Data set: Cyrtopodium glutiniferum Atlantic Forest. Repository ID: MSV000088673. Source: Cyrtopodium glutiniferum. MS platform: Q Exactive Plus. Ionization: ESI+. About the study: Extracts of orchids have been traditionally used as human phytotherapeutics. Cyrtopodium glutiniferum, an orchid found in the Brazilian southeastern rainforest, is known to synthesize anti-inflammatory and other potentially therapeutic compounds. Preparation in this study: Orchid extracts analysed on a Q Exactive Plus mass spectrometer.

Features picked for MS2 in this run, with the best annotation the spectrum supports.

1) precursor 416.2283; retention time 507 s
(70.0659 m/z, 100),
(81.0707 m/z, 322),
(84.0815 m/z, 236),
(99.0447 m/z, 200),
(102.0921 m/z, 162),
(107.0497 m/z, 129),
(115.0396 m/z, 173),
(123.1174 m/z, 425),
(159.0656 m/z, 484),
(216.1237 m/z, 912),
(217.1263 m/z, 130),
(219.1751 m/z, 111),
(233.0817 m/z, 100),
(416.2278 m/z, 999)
C20H34NO8+; most likely C20H33NO8 as [M+H]+. No structure assigned.
Ranked candidates for C20H33NO8 [M+H]+: COC(=O)CCC(=O)OCCN1C(C)(C)CC(OC(=O)CCC(=O)O)CC1(C)C (in silico) 18%; not listed 82%
Assigned peaks: m/z 416.2278 precursor; m/z 219.1751 C15H23O+; m/z 216.1237 C10H18NO4+; m/z 159.0656 C7H11O4+; m/z 123.1174 C9H15+; m/z 115.0396 C5H7O3+; m/z 107.0497 C7H7O+; m/z 102.0921 C5H12NO+; m/z 99.0447 C5H7O2+; m/z 84.0815 C5H10N+; m/z 81.0707 C6H9+; m/z 70.0659 C4H8N+

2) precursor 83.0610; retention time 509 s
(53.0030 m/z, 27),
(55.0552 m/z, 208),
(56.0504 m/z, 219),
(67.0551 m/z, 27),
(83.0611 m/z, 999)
No annotation.

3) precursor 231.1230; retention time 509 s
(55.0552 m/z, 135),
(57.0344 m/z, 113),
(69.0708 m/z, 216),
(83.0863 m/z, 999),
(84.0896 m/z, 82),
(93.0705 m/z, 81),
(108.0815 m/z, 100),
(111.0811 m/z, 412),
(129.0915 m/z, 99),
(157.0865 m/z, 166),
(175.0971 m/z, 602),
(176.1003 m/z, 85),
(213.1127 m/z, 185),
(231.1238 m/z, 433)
C11H19O5+; most likely C11H18O5 as [M+H]+. No structure assigned.
Ranked candidates for C11H18O5 [M+H]+: 8-(oxiran-2-ylmethoxy)-8-oxooctanoic acid, O=C(O)CCCCCCC(=O)OCC1CO1 29%; not listed 71%
Assigned peaks: m/z 231.1238 precursor; m/z 213.1127 C11H17O4+; m/z 175.0971 C8H15O4+; m/z 157.0865 C8H13O3+; m/z 129.0915 C7H13O2+; m/z 111.0811 C7H11O+; m/z 93.0705 C7H9+; m/z 83.0863 C6H11+; m/z 69.0708 C5H9+; m/z 57.0344 C3H5O+; m/z 55.0552 C4H7+

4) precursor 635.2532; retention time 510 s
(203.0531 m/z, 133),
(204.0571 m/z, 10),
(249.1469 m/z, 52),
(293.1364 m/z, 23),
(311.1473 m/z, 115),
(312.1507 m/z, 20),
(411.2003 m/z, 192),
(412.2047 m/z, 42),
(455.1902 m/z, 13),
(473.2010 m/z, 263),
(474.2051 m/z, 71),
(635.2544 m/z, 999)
C26H44NaO16+; most likely C26H44O16 as [M+Na]+. No structure assigned.
Ranked candidates for C26H44O16 [M+Na]+: CC(CC=CCC(C)C(CC(=O)O)OC1OC(CO)C(O)C(O)C1O)C(CC(=O)O)OC1OC(CO)C(O)C(O)C1O 19%; not listed 81%
Assigned peaks: m/z 635.2544 precursor; m/z 473.2010 C20H34NaO11+; m/z 455.1902 C20H32NaO10+; m/z 411.2003 C19H32NaO8+; m/z 311.1473 C14H24NaO6+; m/z 249.1469 C13H22NaO3+; m/z 203.0531 C6H12NaO6+

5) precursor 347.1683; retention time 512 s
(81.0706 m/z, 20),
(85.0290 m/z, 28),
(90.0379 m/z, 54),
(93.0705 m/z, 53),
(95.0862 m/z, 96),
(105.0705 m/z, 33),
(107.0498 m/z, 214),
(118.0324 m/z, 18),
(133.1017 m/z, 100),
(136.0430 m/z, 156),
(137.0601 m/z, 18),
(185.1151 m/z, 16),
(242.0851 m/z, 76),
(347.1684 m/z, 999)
C14H28NaO8+; most likely C14H28O8 as [M+Na]+. No structure assigned. This ion alone may not settle the call.
Assigned peaks: m/z 347.1684 precursor; m/z 185.1151 C8H18NaO3+; m/z 137.0601 C8H9O2+; m/z 133.1017 C10H13+; m/z 107.0498 C7H7O+; m/z 105.0705 C8H9+; m/z 95.0862 C7H11+; m/z 93.0705 C7H9+; m/z 85.0290 C4H5O2+; m/z 81.0706 C6H9+

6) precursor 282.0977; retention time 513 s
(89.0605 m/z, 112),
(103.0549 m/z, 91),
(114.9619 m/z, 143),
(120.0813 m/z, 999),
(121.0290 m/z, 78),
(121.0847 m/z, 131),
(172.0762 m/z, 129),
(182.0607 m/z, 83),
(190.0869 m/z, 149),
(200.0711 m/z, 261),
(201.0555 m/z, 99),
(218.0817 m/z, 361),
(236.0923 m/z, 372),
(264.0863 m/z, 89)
C13H16NO6+; most likely C13H15NO6 as [M+H]+. No structure assigned. Class: Carboxylic acids and derivatives.
Ranked candidates for C13H15NO6 [M+H]+: O=C(O)CC(O)C(=O)NC(Cc1ccccc1)C(=O)O (in silico) 15%; O=C(CC(O)C(=O)O)NC(Cc1ccccc1)C(=O)O (in silico) 7%; not listed 78%
Assigned peaks: m/z 236.0923 C12H14NO4+; m/z 218.0817 C12H12NO3+; m/z 201.0555 C12H9O3+; m/z 200.0711 C12H10NO2+; m/z 190.0869 C11H12NO2+; m/z 182.0607 C12H8NO+; m/z 172.0762 C11H10NO+; m/z 121.0290 C7H5O2+; m/z 120.0813 C8H10N+; m/z 103.0549 C8H7+; m/z 89.0605 C4H9O2+

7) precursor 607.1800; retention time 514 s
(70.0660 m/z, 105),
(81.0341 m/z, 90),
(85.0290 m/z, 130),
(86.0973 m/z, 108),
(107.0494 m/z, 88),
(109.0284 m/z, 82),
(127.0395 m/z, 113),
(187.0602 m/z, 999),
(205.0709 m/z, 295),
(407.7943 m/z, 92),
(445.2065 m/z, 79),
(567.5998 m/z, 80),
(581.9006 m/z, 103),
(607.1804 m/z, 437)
Level 4: C25H26F3N8O5P | [M+H]+.
Assigned peaks: m/z 607.1804 precursor; m/z 109.0284 C6H5O2+; m/z 86.0973 C5H12N+; m/z 85.0290 C4H5O2+; m/z 70.0660 C4H8N+

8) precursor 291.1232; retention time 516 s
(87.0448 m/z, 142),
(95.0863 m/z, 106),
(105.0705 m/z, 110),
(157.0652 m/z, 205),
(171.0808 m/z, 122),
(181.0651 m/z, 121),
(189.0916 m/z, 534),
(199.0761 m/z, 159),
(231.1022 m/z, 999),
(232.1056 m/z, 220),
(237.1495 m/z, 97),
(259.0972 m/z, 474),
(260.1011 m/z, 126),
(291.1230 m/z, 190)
C16H19O5+; most likely C16H18O5 as [M+H]+. No structure assigned.
Assigned peaks: m/z 291.1230 precursor; m/z 259.0972 C15H15O4+; m/z 231.1022 C14H15O3+; m/z 199.0761 C13H11O2+; m/z 189.0916 C12H13O2+; m/z 181.0651 C13H9O+; m/z 171.0808 C12H11O+; m/z 157.0652 C11H9O+; m/z 105.0705 C8H9+; m/z 95.0863 C7H11+; m/z 87.0448 C4H7O2+

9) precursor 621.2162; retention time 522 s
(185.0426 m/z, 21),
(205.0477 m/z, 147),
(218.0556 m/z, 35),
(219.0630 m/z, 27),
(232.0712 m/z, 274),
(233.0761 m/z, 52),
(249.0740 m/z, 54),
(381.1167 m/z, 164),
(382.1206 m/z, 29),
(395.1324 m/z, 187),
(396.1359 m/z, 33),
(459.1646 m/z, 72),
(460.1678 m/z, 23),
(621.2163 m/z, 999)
C28H38NaO14+; most likely C28H38O14 as [M+Na]+. No structure assigned. Class: Lignan glycosides.
Ranked candidates for C28H38O14 [M+Na]+: COc1cc(C=CCO)cc(OC)c1OC(CO)C(O)c1cc(OC)c(OC2OC(CO)C(O)C(O)C2O)c(OC)c1 44%; COc1cc(C(O)C(COC2OC(CO)C(O)C(O)C2O)Oc2c(OC)cc(CC=CO)cc2OC)cc(OC)c1O 4%; COc1cc(OC(CO)C(O)c2cc(OC)c(OC3OC(CO)C(O)C(O)C3O)c(OC)c2)c(OC)cc1C=CCO 4%; not listed 48%
Assigned peaks: m/z 621.2163 precursor; m/z 459.1646 C22H28NaO9+; m/z 395.1324 C17H24NaO9+; m/z 381.1167 C16H22NaO9+; m/z 249.0740 C11H14NaO5+; m/z 232.0712 C11H13NaO4+•; m/z 219.0630 C10H12NaO4+; m/z 218.0556 C10H11NaO4+•; m/z 205.0477 C9H10NaO4+; m/z 185.0426 C6H10NaO5+

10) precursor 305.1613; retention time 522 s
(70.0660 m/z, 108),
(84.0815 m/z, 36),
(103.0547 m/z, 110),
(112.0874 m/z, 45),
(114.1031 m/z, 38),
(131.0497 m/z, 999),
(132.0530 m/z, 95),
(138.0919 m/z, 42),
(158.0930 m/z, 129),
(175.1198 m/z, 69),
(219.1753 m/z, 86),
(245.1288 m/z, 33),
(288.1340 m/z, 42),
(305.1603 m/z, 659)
Not annotated.

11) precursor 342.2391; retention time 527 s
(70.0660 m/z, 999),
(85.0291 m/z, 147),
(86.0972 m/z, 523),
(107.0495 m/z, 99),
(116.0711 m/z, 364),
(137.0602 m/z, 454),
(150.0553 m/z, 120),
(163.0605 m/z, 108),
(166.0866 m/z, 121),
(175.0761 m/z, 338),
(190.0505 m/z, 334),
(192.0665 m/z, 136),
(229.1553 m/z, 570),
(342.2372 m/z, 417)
C17H32N3O4+; most likely C17H31N3O4 as [M+H]+. No structure assigned.
Assigned peaks: m/z 342.2372 precursor; m/z 229.1553 C11H21N2O3+; m/z 175.0761 C11H11O2+; m/z 166.0866 C9H12NO2+; m/z 150.0553 C8H8NO2+; m/z 137.0602 C8H9O2+; m/z 116.0711 C5H10NO2+; m/z 107.0495 C7H7O+; m/z 86.0972 C5H12N+; m/z 85.0291 C4H5O2+; m/z 70.0660 C4H8N+

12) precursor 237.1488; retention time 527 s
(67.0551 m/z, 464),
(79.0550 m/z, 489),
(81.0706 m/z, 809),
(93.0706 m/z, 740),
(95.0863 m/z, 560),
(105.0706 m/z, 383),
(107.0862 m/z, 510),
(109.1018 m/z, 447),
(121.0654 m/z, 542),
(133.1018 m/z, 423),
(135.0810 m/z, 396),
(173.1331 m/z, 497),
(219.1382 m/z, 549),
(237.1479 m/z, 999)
Unknown.

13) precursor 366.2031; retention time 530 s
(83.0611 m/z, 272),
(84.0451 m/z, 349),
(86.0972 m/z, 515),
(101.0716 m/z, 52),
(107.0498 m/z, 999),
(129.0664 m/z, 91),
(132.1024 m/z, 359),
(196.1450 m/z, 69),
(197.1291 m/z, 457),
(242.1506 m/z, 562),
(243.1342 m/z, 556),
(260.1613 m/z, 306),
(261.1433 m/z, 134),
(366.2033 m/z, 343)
C18H28N3O5+; most likely C18H27N3O5 as [M+H]+. No structure assigned.
Assigned peaks: m/z 366.2033 precursor; m/z 260.1613 C11H22N3O4+; m/z 242.1506 C11H20N3O3+; m/z 197.1291 C10H17N2O2+; m/z 196.1450 C10H18N3O+; m/z 132.1024 C6H14NO2+; m/z 129.0664 C5H9N2O2+; m/z 107.0498 C7H7O+; m/z 101.0716 C4H9N2O+; m/z 86.0972 C5H12N+; m/z 84.0451 C4H6NO+; m/z 83.0611 C4H7N2+

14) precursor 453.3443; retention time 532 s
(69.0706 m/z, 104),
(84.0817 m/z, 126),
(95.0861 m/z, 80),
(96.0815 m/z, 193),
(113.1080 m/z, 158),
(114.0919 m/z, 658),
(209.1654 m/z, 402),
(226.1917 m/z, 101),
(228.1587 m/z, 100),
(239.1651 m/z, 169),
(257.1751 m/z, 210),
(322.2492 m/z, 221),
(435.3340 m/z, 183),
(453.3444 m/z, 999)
Composition C24H45N4O4+; not identified further. Class: Lactams.
Assigned peaks: m/z 453.3444 precursor; m/z 435.3340 C24H43N4O3+; m/z 239.1651 C14H23O3+; m/z 226.1917 C12H24N3O+; m/z 209.1654 C12H21N2O+; m/z 114.0919 C6H12NO+; m/z 113.1080 C6H13N2+; m/z 96.0815 C6H10N+; m/z 95.0861 C7H11+; m/z 84.0817 C5H10N+; m/z 69.0706 C5H9+

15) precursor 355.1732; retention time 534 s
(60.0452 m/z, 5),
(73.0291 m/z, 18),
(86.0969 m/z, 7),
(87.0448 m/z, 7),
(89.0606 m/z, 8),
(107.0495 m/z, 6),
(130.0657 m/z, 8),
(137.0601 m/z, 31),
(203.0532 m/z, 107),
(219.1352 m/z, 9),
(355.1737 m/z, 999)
C16H28NaO7+; most likely C16H28O7 as [M+Na]+. No structure assigned.
Ranked candidates for C16H28O7 [M+Na]+: p-Menth-1-ene-4,6-diol 4-glucoside, CC1=CCC(OC2OC(CO)C(O)C(O)C2O)(C(C)C)CC1O 5%; 7-Hydroxyterpineol 8-glucoside, CC(C)(OC1OC(CO)C(O)C(O)C1O)C1CC=C(CO)CC1 5%; not listed 90%
Assigned peaks: m/z 355.1737 precursor; m/z 203.0532 C6H12NaO6+; m/z 137.0601 C8H9O2+; m/z 107.0495 C7H7O+; m/z 89.0606 C4H9O2+; m/z 87.0448 C4H7O2+; m/z 73.0291 C3H5O2+

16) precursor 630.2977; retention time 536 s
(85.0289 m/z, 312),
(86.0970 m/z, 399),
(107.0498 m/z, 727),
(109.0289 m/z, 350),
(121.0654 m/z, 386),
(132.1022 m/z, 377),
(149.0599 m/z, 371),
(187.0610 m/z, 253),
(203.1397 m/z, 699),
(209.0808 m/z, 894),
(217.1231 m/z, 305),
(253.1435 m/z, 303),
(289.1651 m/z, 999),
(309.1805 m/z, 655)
Composition C26H48NO16+; not identified further.
Assigned peaks: m/z 289.1651 C14H25O6+; m/z 217.1231 C14H17O2+; m/z 187.0610 C8H11O5+; m/z 149.0599 C9H9O2+; m/z 121.0654 C8H9O+; m/z 109.0289 C6H5O2+; m/z 107.0498 C7H7O+; m/z 85.0289 C4H5O2+

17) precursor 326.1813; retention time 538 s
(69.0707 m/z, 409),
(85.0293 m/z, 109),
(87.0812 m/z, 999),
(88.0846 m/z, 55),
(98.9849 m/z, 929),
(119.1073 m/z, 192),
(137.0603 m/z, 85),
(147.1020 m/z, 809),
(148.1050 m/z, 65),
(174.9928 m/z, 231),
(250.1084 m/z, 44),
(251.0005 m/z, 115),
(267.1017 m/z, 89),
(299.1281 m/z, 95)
C13H28NO8+; most likely C13H24O8 as [M+NH4]+. No structure assigned.
Assigned peaks: m/z 147.1020 C7H15O3+; m/z 137.0603 C8H9O2+; m/z 119.1073 C6H15O2+; m/z 87.0812 C5H11O+; m/z 85.0293 C4H5O2+; m/z 69.0707 C5H9+

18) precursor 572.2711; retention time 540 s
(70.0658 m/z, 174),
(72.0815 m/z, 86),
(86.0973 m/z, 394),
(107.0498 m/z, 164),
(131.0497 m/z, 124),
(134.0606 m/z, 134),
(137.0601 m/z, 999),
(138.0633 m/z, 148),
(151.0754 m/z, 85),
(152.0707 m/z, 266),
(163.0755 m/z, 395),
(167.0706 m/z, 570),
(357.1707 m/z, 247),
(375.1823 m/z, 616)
Composition C27H42NO12+; not identified further. Class: Lignan glycosides.
Assigned peaks: m/z 375.1823 C21H27O6+; m/z 167.0706 C9H11O3+; m/z 163.0755 C10H11O2+; m/z 152.0707 C8H10NO2+; m/z 151.0754 C9H11O2+; m/z 137.0601 C8H9O2+; m/z 131.0497 C9H7O+; m/z 107.0498 C7H7O+

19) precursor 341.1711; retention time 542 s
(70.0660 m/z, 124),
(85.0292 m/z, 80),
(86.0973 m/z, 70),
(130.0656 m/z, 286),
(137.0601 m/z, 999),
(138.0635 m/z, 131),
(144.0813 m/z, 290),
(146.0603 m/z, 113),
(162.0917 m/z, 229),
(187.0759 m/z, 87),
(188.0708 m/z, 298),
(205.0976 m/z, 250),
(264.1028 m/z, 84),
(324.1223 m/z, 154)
C16H25N2O6+; most likely C16H21NO6 as [M+NH4]+. No structure assigned.
Ranked candidates for C16H21NO6 [M+NH4]+: OCC1OC(OCCc2c[nH]c3ccccc23)C(O)C(O)C1O 10%; OCCc1cn(C2OC(CO)C(O)C(O)C2O)c2ccccc12 (in silico) 3%; not listed 87%
Assigned peaks: m/z 205.0976 C11H13N2O2+; m/z 187.0759 C12H11O2+; m/z 162.0917 C10H12NO+; m/z 146.0603 C9H8NO+; m/z 144.0813 C10H10N+; m/z 137.0601 C8H9O2+; m/z 130.0656 C9H8N+; m/z 86.0973 C5H12N+; m/z 85.0292 C4H5O2+; m/z 70.0660 C4H8N+

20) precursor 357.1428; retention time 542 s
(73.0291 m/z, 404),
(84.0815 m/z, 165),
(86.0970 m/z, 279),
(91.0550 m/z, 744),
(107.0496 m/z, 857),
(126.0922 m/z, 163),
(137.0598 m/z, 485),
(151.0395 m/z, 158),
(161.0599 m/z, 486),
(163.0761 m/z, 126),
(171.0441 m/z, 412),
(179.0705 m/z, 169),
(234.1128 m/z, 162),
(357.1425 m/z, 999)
Composition C17H22N2NaO5+; not identified further. This ion alone may not settle the call.
Assigned peaks: m/z 357.1425 precursor; m/z 234.1128 C13H16NO3+; m/z 179.0705 C10H11O3+; m/z 171.0441 C11H7O2+; m/z 163.0761 C10H11O2+; m/z 161.0599 C10H9O2+; m/z 151.0395 C8H7O3+; m/z 137.0598 C8H9O2+; m/z 126.0922 C7H12NO+; m/z 107.0496 C7H7O+; m/z 91.0550 C7H7+; m/z 86.0970 C5H12N+; m/z 84.0815 C5H10N+; m/z 73.0291 C3H5O2+
